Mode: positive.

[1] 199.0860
abundant [>40%]: 77.038 [C6H5+] | less abundant [10-40%]: 51.023 [C4H3+], 75.024, 78.043, 89.036, 99.025, 102.043, 126.044, 127.052 [C10H7+ (loss of C2H4N2O)], 128.048 [C9H6N+ (loss of C3H5NO)], 152.051 [C11H6N+ (loss of CH5NO)] | low abundance [<10%]: 63.022 [C5H3+], 76.003, 90.046, 101.040 [C8H5+ (loss of C4H6N2O)], 115.052, 125.039, 140.045
C12H11N2O+; most likely C12H10N2O as [M+H]+. No structure assigned. Estimated probability 0.98. Retention time: 61 s.

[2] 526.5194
abundant [>40%]: 57.069 [C4H9+] | less abundant [10-40%]: 70.065, 71.085 [C5H11+], 88.075 | low abundance [<10%]: 55.054 [C4H7+], 58.064, 58.072, 67.053, 69.071 [C5H9+], 73.026, 81.069 [C6H9+], 83.085, 85.101 [C6H13+], 102.090
The ion is C33H68NO3+. Estimated probability 0.96. Retention time: 181 s.

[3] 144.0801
abundant [>40%]: 50.015, 51.022 [C4H3+ (loss of C6H7N)], 63.023 [C5H3+ (loss of C5H7N)], 65.037 [C5H5+ (loss of C5H5N)], 75.023, 77.035, 89.036 | less abundant [10-40%]: 53.035, 62.013, 74.016, 76.029, 115.055 [C9H7+ (loss of CH3N)] | low abundance [<10%]: 55.041, 86.013, 98.010, 99.027, 104.046, 113.038 [C9H5+ (loss of CH5N)]
The ion is C10H10N+. Likely class: Quinolines and derivatives. May be an in-source fragment. Estimated probability 1.00. Retention time: 50 s.

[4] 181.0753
abundant [>40%]: 51.022 [C4H3+], 75.021, 77.038 [C6H5+] | less abundant [10-40%]: 50.013, 63.017, 76.020, 76.030, 78.043, 88.026, 90.045, 99.022, 100.017, 101.037 [C8H5+ (loss of C4H4N2)], 102.037, 126.047 | low abundance [<10%]: 80.048, 87.011, 114.041
The ion is C12H9N2+. Estimated probability 0.96. Retention time: 61 s.

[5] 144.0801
abundant [>40%]: 50.016, 51.022 [C4H3+ (loss of C6H7N)], 62.013, 63.024 [C5H3+ (loss of C5H7N)], 89.038 [C7H5+ (loss of C3H5N)] | less abundant [10-40%]: 52.031, 65.038 [C5H5+ (loss of C5H5N)], 75.021, 77.038 [C6H5+ (loss of C4H5N)], 91.053 [C7H7+ (loss of C3H3N)], 102.032 [C7H4N+ (loss of C3H6)], 114.047, 115.051, 116.056 | low abundance [<10%]: 61.008, 64.026, 74.015, 90.046
The ion is C10H10N+. Estimated probability 1.00. Retention time: 87 s.

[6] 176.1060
abundant [>40%]: 65.038 [C5H5+] | less abundant [10-40%]: 51.023 [C4H3+], 63.021, 77.038 [C6H5+ (loss of C5H9NO)], 89.038 [C7H5+ (loss of C4H9NO)], 91.055 [C7H7+ (loss of C4H7NO)] | low abundance [<10%]: 50.015, 53.034, 62.015, 66.041, 68.994, 78.043, 115.050
The ion is C11H14NO+. Estimated probability 1.00. Retention time: 90 s.

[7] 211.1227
abundant [>40%]: 77.038 [C6H5+], 115.052, 127.054 [C10H7+ (loss of C4H8N2)], 128.050 [C9H6N+ (loss of C5H9N)], 154.062, 155.069 | less abundant [10-40%]: 51.021 [C4H3+], 56.047, 80.047, 89.037 [C7H5+], 90.042, 101.039 [C8H5+], 102.045, 114.046, 129.054, 140.049 [C10H6N+ (loss of C4H9N)], 179.058, 181.074 [C12H9N2+ (loss of C2H6)]
C14H15N2+; most likely C14H14N2 as [M+H]+. No structure assigned. Estimated probability 0.94. Retention time: 79 s.
Ranked candidates for C14H14N2 [M+H]+: 1-propyl-9H-pyrido[3,4-b]indole, CCCc1nccc2c1[nH]c1ccccc12, p=41%; other, p=59%

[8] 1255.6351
abundant [>40%]: 300.190, 459.130 | less abundant [10-40%]: 70.065 [C4H8N+], 86.096 [C5H12N+], 100.040 [C4H6NO2+], 203.139 [C9H19N2O3+], 282.179, 460.135, 530.198, 558.193 | low abundance [<10%]: 153.102 [C8H13N2O+], 154.087 [C8H12NO2+], 169.096 [C8H13N2O2+], 376.086, 399.257, 431.133, 449.137, 559.201
C62H87N12O16+; most likely C62H86N12O16 as [M+H]+. No structure assigned. Estimated probability 0.98. Retention time: 145 s.
Ranked candidates for C62H86N12O16 [M+H]+: Actinomycin D, Cc1c2oc3c(C)ccc(C(=O)NC4C(=O)NC(C(C)C)C(=O)N5CCCC5C(=O)N(C)CC(=O)N(C)C(C(C)C)C(=O)OC4C)c3nc-2c(C(=O)NC2C(=O)NC(C(C)C)C(=O)N3CCCC3C(=O)N(C)CC(=O)N(C)C(C(C)C)C(=O)OC2C)c(N)c1=O, p=23%; Cc1c2oc3c(C)ccc(C(N)=O)c3nc-2c(C(=O)N(C2C(=O)NC(C(C)C)C(=O)N3CCCC3C(=O)N(C)CC(=O)N(C)C(C(C)C)C(=O)OC2C)C2C(=O)NC(C(C)C)C(=O)N3CCCC3C(=O)N(C)CC(=O)N(C)C(C(C)C)C(=O)OC2C)c(N)c1=O, p=7%; Cc1c2nc3c(C)ccc(C(=O)NC4C(=O)NC(C(C)C)C(=O)N5CCCC5C(=O)N(C)CC(=O)N(C)C(C(C)C)C(=O)OC4C)c3oc-2c(C(=O)NC2C(=O)NC(C(C)C)C(=O)N3CCCC3C(=O)N(C)CC(=O)N(C)C(C(C)C)C(=O)OC2C)c(=O)c1N, p=6%; Cc1c2oc3c(C)ccc(C(=O)NC4C(=O)NC(C(C)C)C(=O)N5CCCC5C(=O)N(C)CC(=O)N(C)C(C(C)C)C(=O)OC4C)c3nc-2c(C(=O)NC2C(=O)CC2OC(=O)C(C(C)C)N(C)C(=O)CN(C)C(=O)C2CCCN2C(=O)C(N)C(C)C)c(N)c1=O, p=5%; other, p=59%

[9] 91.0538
abundant [>40%]: 50.014 | less abundant [10-40%]: 61.007, 62.015 | low abundance [<10%]: 51.022 [C4H3+ (loss of C3H4)], 53.999, 59.998, 63.016, 74.018, 75.018
Best ion formula, uncertain: C7H7+. Estimated probability 0.83. Retention time: 68 s.

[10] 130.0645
abundant [>40%]: 51.022 [C4H3+ (loss of C5H5N)] | less abundant [10-40%]: 50.015, 52.026, 62.014 | low abundance [<10%]: 63.021 [C5H3+ (loss of C4H5N)], 74.014, 77.038 [C6H5+ phenyl], 78.039
C9H7N, seen as [M+H]+. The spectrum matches Quinoline, c1ccnc2ccccc12 (MSI level 2). Isomers are not excluded. Retention time: 80 s.

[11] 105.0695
abundant [>40%]: 50.014, 51.023 [C4H3+ (loss of C4H6)], 74.014 | less abundant [10-40%]: 52.025, 61.005, 62.015, 63.024 [C5H3+ (loss of C3H6)] | low abundance [<10%]: 62.002
The ion is C8H9+. Estimated probability 1.00. Retention time: 86 s.

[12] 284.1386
abundant [>40%]: 77.038 [C6H5+], 103.053 [C8H7+], 130.064 [C9H8N+] | less abundant [10-40%]: 51.023 [C4H3+], 70.064 [C4H8N+], 115.053 [C9H7+], 128.048 [C9H6N+], 131.068 | low abundance [<10%]: 55.053, 65.038 [C5H5+], 67.051, 78.039, 89.039 [C7H5+], 102.048, 104.057, 116.048, 117.058, 129.052
C16H17N3O2, [M+H]+: cyclo(L-Trp-L-Pro) or an isomer (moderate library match). O=C1NC(Cc2c[nH]c3ccccc23)C(=O)N2CCCC12. Retention time: 77 s.

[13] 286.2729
abundant [>40%]: 57.069 [C4H9+], 70.067, 100.075 [C5H10NO+] | less abundant [10-40%]: 53.037, 55.051, 56.050 [C3H6N+], 58.064 [C3H8N+], 60.045 [C2H6NO+], 86.064, 202.072 | low abundance [<10%]: 141.077, 152.057
The ion is C17H36NO2+. Estimated probability 1.00. Retention time: 127 s.

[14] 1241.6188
abundant [>40%]: 459.128 | less abundant [10-40%]: 100.038, 203.138 [C9H19N2O3+], 282.181 [C14H24N3O3+], 300.190, 376.088, 431.133, 460.132, 530.196 | low abundance [<10%]: 70.064, 86.096, 126.053, 142.084, 268.168 [C18H22NO+], 286.172, 301.192, 558.193, 559.193
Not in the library, but it fragments like Actinomycin D (Cc1c2oc3c(C)ccc(C(O)=NC4C(O)=NC(C(C)C)C(=O)N5CCCC5C(=O)N(C)CC(=O)N(C)C(C(C)C)C(=O)OC4C)c3nc-2c(C(O)=NC2C(O)=NC(C(C)C)C(=O)N3CCCC3C(=O)N(C)CC(=O)N(C)C(C(C)C)C(=O)OC2C)c(N)c1=O) offset by -14.0157 = -CH2. That gives C61H84N12O16 ([M+H]+). Most simply one CH2 fewer (demethylated form or lower homolog), position undetermined. The scaffold is a hypothesis. Retention time: 141 s.

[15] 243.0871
abundant [>40%]: 77.038 [C6H5+] | less abundant [10-40%]: 51.023 [C4H3+], 70.064, 91.055 [C7H7+], 103.052 [C8H7+], 116.049 [C8H6N+], 117.054 | low abundance [<10%]: 63.022 [C5H3+], 65.037 [C5H5+], 69.054, 78.040, 89.036 [C2H5N2O2+], 90.044, 102.046, 118.060, 120.075, 126.031, 129.046
C12H10N4O2, [M+H]+: lumichrome or an isomer (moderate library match). Oc1nc(O)nc2nc3cc(C)c(C)cc3nc12. Retention time: 78 s.

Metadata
Organism or sample type: Antarctic bacteria
Instrument: Agilent QTOF
Medium: M2
Project: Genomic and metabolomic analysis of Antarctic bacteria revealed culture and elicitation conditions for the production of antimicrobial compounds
